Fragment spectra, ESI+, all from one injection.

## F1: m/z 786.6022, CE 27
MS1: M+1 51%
MZ=86.0960|INT=3 MZ=124.9992|INT=2 MZ=184.0722|INT=100(C5H15NO4P+) MZ=185.0757|INT=2 MZ=786.5961|INT=1(C44H85NO8P+ precursor)
Result: The ion is C44H85NO8P+. Class: Glycerophospholipids. Confidence 1.00. Retention time: 13.8 min.

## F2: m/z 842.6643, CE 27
MZ=81.0695|INT=5(C6H9+) MZ=83.0852|INT=2 MZ=86.0960|INT=3 MZ=93.0695|INT=2 MZ=95.0851|INT=7(C7H11+) MZ=97.1007|INT=2 MZ=107.0850|INT=2 MZ=109.1007|INT=5(C8H13+) MZ=111.1163|INT=1 MZ=121.1005|INT=4(C9H13+) MZ=123.1162|INT=3 MZ=124.9992|INT=2 MZ=133.1005|INT=2 MZ=135.1161|INT=3 MZ=137.1317|INT=1 MZ=147.1160|INT=1 MZ=149.1316|INT=2 MZ=161.1315|INT=2 MZ=163.1471|INT=2 MZ=175.1470|INT=1 MZ=184.0722|INT=100(C5H15NO4P+) MZ=191.1783|INT=1 MZ=209.1886|INT=2 MZ=245.2249|INT=2 MZ=261.2197|INT=2 MZ=263.2353|INT=5(C18H31O+) MZ=283.2252|INT=1 MZ=319.2610|INT=1 MZ=337.2716|INT=2 MZ=545.4531|INT=60(C35H61O4+) MZ=547.4688|INT=8(C35H63O4+) MZ=571.4686|INT=3 MZ=573.4842|INT=4(C37H65O4+) MZ=597.4843|INT=7(C32H70O7P+) MZ=599.4996|INT=20 MZ=842.6583|INT=2(C48H93NO8P+ precursor)
Result: Ion C48H93NO8P+, likely [M+H]+ of C48H92NO8P; structure open. Confidence 0.92. Retention time: 14.0 min.

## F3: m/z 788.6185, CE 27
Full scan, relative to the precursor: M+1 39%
MZ=86.0960|INT=3 MZ=124.9991|INT=2 MZ=184.0721|INT=100(C5H15NO4P+) MZ=185.0756|INT=3 MZ=788.6088|INT=1(C44H87NO8P+ precursor)
Result: Ion C44H87NO8P+, likely [M+H]+ of C44H86NO8P; structure open. Class: Glycerophospholipids. Confidence 0.99. Retention time: 14.1 min.

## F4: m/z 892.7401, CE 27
MZ=81.0695|INT=19(C6H9+) MZ=83.0851|INT=9(C6H11+) MZ=93.0695|INT=9(C7H9+) MZ=95.0851|INT=27(C7H11+) MZ=97.1007|INT=9(C7H13+) MZ=109.1007|INT=16(C8H13+) MZ=121.1005|INT=14(C9H13+) MZ=123.1161|INT=10(C9H15+) MZ=135.1161|INT=12(C10H15+) MZ=147.1160|INT=11(C11H15+) MZ=149.1317|INT=10(C11H17+) MZ=161.1315|INT=7(C12H17+) MZ=163.1472|INT=8(C12H19+) MZ=243.2091|INT=7(C18H27+) MZ=261.2196|INT=15(C18H29O+) MZ=263.2359|INT=11(C18H31O+) MZ=265.2514|INT=8(C18H33O+) MZ=279.2301|INT=11(C18H31O2+) MZ=280.2335|INT=9 MZ=313.2716|INT=8(C19H37O3+) MZ=575.5000|INT=47(C37H67O4+) MZ=576.5034|INT=15 MZ=577.5145|INT=100(C37H69O4+) MZ=578.5184|INT=37 MZ=579.5222|INT=43 MZ=591.4933|INT=7(C37H67O5+) MZ=592.4980|INT=25 MZ=593.5026|INT=32 MZ=594.5122|INT=10(C36H68NO5+) MZ=595.4677|INT=22(C39H63O4+) MZ=595.5171|INT=11 MZ=597.4841|INT=48(C39H65O4+) MZ=601.5152|INT=58(C39H69O4+) MZ=617.5092|INT=10(C39H69O5+) MZ=618.5135|INT=38 MZ=619.5175|INT=51
Result: The ion is C57H98NO6+. Confidence 0.92. Retention time: 13.9 min.

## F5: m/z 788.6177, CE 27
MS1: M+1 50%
MZ=86.0960|INT=3 MZ=124.9991|INT=2 MZ=184.0721|INT=100(C5H15NO4P+) MZ=185.0755|INT=3 MZ=491.4064|INT=1 MZ=575.4998|INT=1 MZ=788.6109|INT=2(C44H87NO8P+ precursor)
Result: Ion C44H87NO8P+, likely [M+H]+ of C44H86NO8P; structure open. Class: Glycerophospholipids. Confidence 0.99. Retention time: 14.0 min.

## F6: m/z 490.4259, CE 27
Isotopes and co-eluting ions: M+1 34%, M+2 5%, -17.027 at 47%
MZ=83.0852|INT=2 MZ=85.1008|INT=1 MZ=97.1008|INT=3 MZ=111.1163|INT=3 MZ=125.1318|INT=1 MZ=135.0797|INT=2 MZ=147.0796|INT=1 MZ=149.0952|INT=3 MZ=153.0901|INT=3 MZ=165.0900|INT=5(C10H13O2+) MZ=195.1003|INT=3 MZ=207.1003|INT=100(C12H15O3+) MZ=431.3856|INT=6(C29H51O2+ loss of C2H5NO) MZ=473.3960|INT=9(C31H53O3+ loss of NH3)
Result: alpha-TOCHOPHERYL ACETATE, CC(=O)Oc1c(C)c(C)c2c(c1C)CCC(C)(CCCC(C)CCCC(C)CCCC(C)C)O2 or a close isomer (C31H52O3, [M+NH4]+). Class: Prenol lipids. Confidence 1.00. Retention time: 13.9 min.
Possible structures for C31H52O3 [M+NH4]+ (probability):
  alpha-TOCHOPHERYL ACETATE, CC(=O)Oc1c(C)c(C)c2c(c1C)CCC(C)(CCCC(C)CCCC(C)CCCC(C)C)O2 39%
  CCCCCCCCCCCCCCCCC1(C)CCc2c(C)c(OC(C)=O)c(C)c(C)c2O1 5%
  CC(=O)Oc1c(C)c(C)c2c(c1C)CCC(C)(CCCCC(C)CCCC(C)CCC(C)C)O2 4%
  CCC(C)CCCC(C)CCCC(C)CCC1(C)CCc2c(C)c(OC(C)=O)c(C)c(C)c2O1 3%
  CCC(CCCC(C)CCCC(C)C)CCC1(C)CCc2c(C)c(OC(C)=O)c(C)c(C)c2O1 3%
  none of these 46%

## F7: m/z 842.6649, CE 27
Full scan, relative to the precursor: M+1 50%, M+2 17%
MZ=86.0960|INT=3 MZ=124.9991|INT=2 MZ=184.0721|INT=100(C5H15NO4P+) MZ=842.6652|INT=2(C48H93NO8P+ precursor)
Result: Ion C48H93NO8P+, likely [M+H]+ of C48H92NO8P; structure open. Class: Glycerophospholipids. Confidence 1.00. Retention time: 13.9 min.

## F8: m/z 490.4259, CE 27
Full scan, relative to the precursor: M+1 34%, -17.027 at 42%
MZ=83.0852|INT=2 MZ=85.1008|INT=1 MZ=97.1008|INT=3 MZ=111.1163|INT=3 MZ=125.1318|INT=1 MZ=135.0797|INT=2 MZ=149.0952|INT=3 MZ=153.0901|INT=2 MZ=165.0900|INT=5(C10H13O2+) MZ=195.1004|INT=3 MZ=207.1003|INT=100(C12H15O3+) MZ=431.3857|INT=6(C29H51O2+ loss of C2H5NO) MZ=473.3961|INT=9(C31H53O3+ loss of NH3)
Result: alpha-TOCHOPHERYL ACETATE, CC(=O)Oc1c(C)c(C)c2c(c1C)CCC(C)(CCCC(C)CCCC(C)CCCC(C)C)O2 or a close isomer (C31H52O3, [M+NH4]+). Class: Prenol lipids. Confidence 1.00. Retention time: 14.0 min.
Possible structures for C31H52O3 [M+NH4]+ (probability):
  alpha-TOCHOPHERYL ACETATE, CC(=O)Oc1c(C)c(C)c2c(c1C)CCC(C)(CCCC(C)CCCC(C)CCCC(C)C)O2 39%
  CCCCCCCCCCCCCCCCC1(C)CCc2c(C)c(OC(C)=O)c(C)c(C)c2O1 5%
  CC(=O)Oc1c(C)c(C)c2c(c1C)CCC(C)(CCCCC(C)CCCC(C)CCC(C)C)O2 4%
  CCC(C)CCCC(C)CCCC(C)CCC1(C)CCc2c(C)c(OC(C)=O)c(C)c(C)c2O1 3%
  CCC(CCCC(C)CCCC(C)C)CCC1(C)CCc2c(C)c(OC(C)=O)c(C)c(C)c2O1 3%
  none of these 46%

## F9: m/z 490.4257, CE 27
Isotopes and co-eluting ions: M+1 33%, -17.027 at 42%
MZ=83.0852|INT=2 MZ=85.1008|INT=1 MZ=97.1007|INT=3 MZ=111.1163|INT=3 MZ=125.1318|INT=1 MZ=135.0797|INT=2 MZ=149.0952|INT=3 MZ=153.0901|INT=2 MZ=165.0900|INT=5(C10H13O2+) MZ=195.1003|INT=3 MZ=207.1003|INT=100(C12H15O3+) MZ=431.3857|INT=6(C29H51O2+ loss of C2H5NO) MZ=473.3960|INT=9(C31H53O3+ loss of NH3)
Result: alpha-TOCHOPHERYL ACETATE, CC(=O)Oc1c(C)c(C)c2c(c1C)CCC(C)(CCCC(C)CCCC(C)CCCC(C)C)O2 or a close isomer (C31H52O3, [M+NH4]+). Class: Prenol lipids. Confidence 1.00. Retention time: 13.8 min.
Possible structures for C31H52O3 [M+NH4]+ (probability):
  alpha-TOCHOPHERYL ACETATE, CC(=O)Oc1c(C)c(C)c2c(c1C)CCC(C)(CCCC(C)CCCC(C)CCCC(C)C)O2 39%
  CCCCCCCCCCCCCCCCC1(C)CCc2c(C)c(OC(C)=O)c(C)c(C)c2O1 5%
  CC(=O)Oc1c(C)c(C)c2c(c1C)CCC(C)(CCCCC(C)CCCC(C)CCC(C)C)O2 4%
  CCC(C)CCCC(C)CCCC(C)CCC1(C)CCc2c(C)c(OC(C)=O)c(C)c(C)c2O1 3%
  CCC(CCCC(C)CCCC(C)C)CCC1(C)CCc2c(C)c(OC(C)=O)c(C)c(C)c2O1 3%
  none of these 46%

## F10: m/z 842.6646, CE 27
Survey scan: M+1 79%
MZ=86.0960|INT=4 MZ=124.9991|INT=2 MZ=184.0721|INT=100(C5H15NO4P+)
Result: Ion C48H93NO8P+, likely [M+H]+ of C48H92NO8P; structure open. Class: Glycerophospholipids. Confidence 1.00. Retention time: 13.8 min.

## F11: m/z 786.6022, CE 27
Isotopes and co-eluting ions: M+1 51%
MZ=86.0960|INT=3 MZ=124.9990|INT=2 MZ=184.0721|INT=100(C5H15NO4P+) MZ=185.0755|INT=2 MZ=786.5948|INT=1(C44H85NO8P+ precursor)
Result: The ion is C44H85NO8P+. Confidence 1.00. Retention time: 14.0 min.

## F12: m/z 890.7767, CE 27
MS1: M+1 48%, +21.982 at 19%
MZ=81.0695|INT=14(C6H9+) MZ=83.0852|INT=7(C6H11+) MZ=93.0695|INT=3 MZ=95.0851|INT=19(C7H11+) MZ=97.1008|INT=7(C7H13+) MZ=99.0800|INT=7(C6H11O+) MZ=107.0851|INT=4 MZ=109.1007|INT=13(C8H13+) MZ=111.1163|INT=3 MZ=121.1006|INT=7(C9H13+) MZ=123.1162|INT=8(C9H15+) MZ=135.1161|INT=8(C10H15+) MZ=137.1318|INT=6(C10H17+) MZ=147.1161|INT=10(C11H15+) MZ=149.1317|INT=5(C11H17+) MZ=151.1473|INT=3 MZ=161.1316|INT=4 MZ=163.1473|INT=6(C12H19+) MZ=165.1265|INT=6(C11H17O+) MZ=239.2356|INT=6(C16H31O+) MZ=243.2093|INT=7(C18H27+) MZ=261.2198|INT=12(C18H29O+) MZ=263.2361|INT=5(C18H31O+) MZ=265.2513|INT=5(C18H33O+) MZ=279.2302|INT=24(C18H31O2+) MZ=280.2336|INT=4 MZ=313.2719|INT=3 MZ=575.5002|INT=35(C37H67O4+) MZ=576.5038|INT=18 MZ=577.5145|INT=95(C37H69O4+) MZ=591.4949|INT=56(C37H67O5+) MZ=592.4985|INT=9 MZ=593.5080|INT=28(C37H69O5+) MZ=599.4964|INT=3 MZ=616.4984|INT=9 MZ=617.5096|INT=100(C39H69O5+)
Result: Ion formula probably C55H104NO7+. Retention time: 13.9 min.

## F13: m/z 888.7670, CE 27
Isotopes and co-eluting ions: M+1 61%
MZ=81.0695|INT=18(C6H9+) MZ=83.0852|INT=6(C6H11+) MZ=93.0694|INT=6(C7H9+) MZ=95.0851|INT=24(C7H11+) MZ=97.1008|INT=5(C7H13+) MZ=99.0800|INT=6(C6H11O+) MZ=107.0851|INT=6(C8H11+) MZ=109.1007|INT=16(C8H13+) MZ=121.1006|INT=9(C9H13+) MZ=123.1162|INT=10(C9H15+) MZ=133.1005|INT=4(C10H13+) MZ=135.1161|INT=11(C10H15+) MZ=137.1318|INT=6(C10H17+) MZ=147.1160|INT=10(C11H15+) MZ=149.1316|INT=7(C11H17+) MZ=161.1316|INT=6(C12H17+) MZ=163.1472|INT=8(C12H19+) MZ=165.1265|INT=5(C11H17O+) MZ=175.1471|INT=4(C13H19+) MZ=239.2354|INT=7(C16H31O+) MZ=243.2092|INT=10(C18H27+) MZ=261.2196|INT=18(C18H29O+) MZ=263.2352|INT=8(C18H31O+) MZ=277.2146|INT=6(C18H29O2+) MZ=279.2301|INT=23(C18H31O2+) MZ=313.2718|INT=8(C19H37O3+) MZ=337.2718|INT=6(C21H37O3+) MZ=491.3702|INT=4(C30H51O5+) MZ=573.4846|INT=8(C37H65O4+) MZ=575.5001|INT=100(C37H67O4+) MZ=577.5156|INT=8(C37H69O4+) MZ=589.4792|INT=8(C37H65O5+) MZ=591.4949|INT=50(C37H67O5+) MZ=597.4841|INT=8 MZ=601.5153|INT=4(C39H69O4+) MZ=615.4948|INT=57(C39H67O5+)
Result: Ion formula probably C55H102NO7+. Retention time: 13.9 min.

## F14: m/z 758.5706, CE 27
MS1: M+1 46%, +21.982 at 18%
MZ=86.0960|INT=3 MZ=124.9990|INT=1 MZ=184.0721|INT=100(C5H15NO4P+) MZ=758.5633|INT=1(C42H81NO8P+ precursor)
Result: Lipid PC 34:2 (C42H80NO8P, [M+H]+); chains and positions are not fixed. Confidence 0.99. Retention time: 13.9 min.

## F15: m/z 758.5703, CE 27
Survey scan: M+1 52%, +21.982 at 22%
MZ=86.0959|INT=3 MZ=124.9990|INT=2 MZ=184.0721|INT=100(C5H15NO4P+) MZ=339.2881|INT=1 MZ=617.5831|INT=1 MZ=758.5624|INT=2(C42H81NO8P+ precursor)
Result: Ion C42H81NO8P+, likely [M+H]+ of C42H80NO8P; structure open. Class: Glycerophospholipids. Confidence 0.94. Retention time: 13.8 min.

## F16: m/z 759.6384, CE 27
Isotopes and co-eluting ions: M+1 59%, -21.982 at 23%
MZ=86.0960|INT=3 MZ=124.9991|INT=2 MZ=184.0721|INT=100(C5H15NO4P+) MZ=185.0757|INT=3
Result: Lipid SM 38:1;O2 (C43H87N2O6P, [M+H]+); chains and positions are not fixed. Confidence 1.00. Retention time: 13.8 min.

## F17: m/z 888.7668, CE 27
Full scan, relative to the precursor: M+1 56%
MZ=81.0695|INT=19(C6H9+) MZ=83.0852|INT=7(C6H11+) MZ=93.0695|INT=7(C7H9+) MZ=95.0851|INT=26(C7H11+) MZ=97.1007|INT=6(C7H13+) MZ=99.0800|INT=7(C6H11O+) MZ=107.0850|INT=7(C8H11+) MZ=109.1007|INT=17(C8H13+) MZ=121.1005|INT=10(C9H13+) MZ=123.1162|INT=12(C9H15+) MZ=133.1005|INT=5(C10H13+) MZ=135.1161|INT=11(C10H15+) MZ=137.1318|INT=7(C10H17+) MZ=147.1160|INT=10(C11H15+) MZ=149.1316|INT=7(C11H17+) MZ=161.1316|INT=6(C12H17+) MZ=163.1472|INT=8(C12H19+) MZ=165.1265|INT=5(C11H17O+) MZ=239.2354|INT=6(C16H31O+) MZ=243.2092|INT=10(C18H27+) MZ=261.2196|INT=17(C18H29O+) MZ=263.2352|INT=9(C18H31O+) MZ=277.2145|INT=6(C18H29O2+) MZ=279.2300|INT=23(C18H31O2+) MZ=313.2717|INT=8(C19H37O3+) MZ=337.2717|INT=5(C21H37O3+) MZ=491.3698|INT=4(C30H51O5+) MZ=573.4843|INT=9(C37H65O4+) MZ=575.5000|INT=100(C37H67O4+) MZ=577.5157|INT=11(C37H69O4+) MZ=589.4789|INT=8(C37H65O5+) MZ=591.4948|INT=51(C37H67O5+) MZ=597.4843|INT=7 MZ=601.5136|INT=8(C39H69O4+) MZ=603.5245|INT=5(C39H71O4+) MZ=615.4948|INT=59(C39H67O5+)
Result: Ion formula probably C55H102NO7+. Retention time: 14.0 min.

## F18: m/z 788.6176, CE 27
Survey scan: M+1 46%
MZ=86.0960|INT=3 MZ=124.9992|INT=2 MZ=184.0722|INT=100(C5H15NO4P+) MZ=185.0756|INT=4 MZ=491.4066|INT=2 MZ=575.4990|INT=1 MZ=788.6102|INT=1(C44H87NO8P+ precursor)
Result: Ion C44H87NO8P+, likely [M+H]+ of C44H86NO8P; structure open. Class: Glycerophospholipids. Confidence 0.99. Retention time: 13.8 min.

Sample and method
Sample origin: Helicoverpa armigera
Acquired on: Thermo Fusion Tribrid Orbitrap
Study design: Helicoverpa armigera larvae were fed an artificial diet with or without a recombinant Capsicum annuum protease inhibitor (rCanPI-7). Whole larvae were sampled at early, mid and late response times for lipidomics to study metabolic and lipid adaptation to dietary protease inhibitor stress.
This injection: time: mid response (12-24 h); medium: artificial diet; method: positive mode; treatment: artificial diet with rCanPI-7 protease inhibitor; material: whole larvae
Project: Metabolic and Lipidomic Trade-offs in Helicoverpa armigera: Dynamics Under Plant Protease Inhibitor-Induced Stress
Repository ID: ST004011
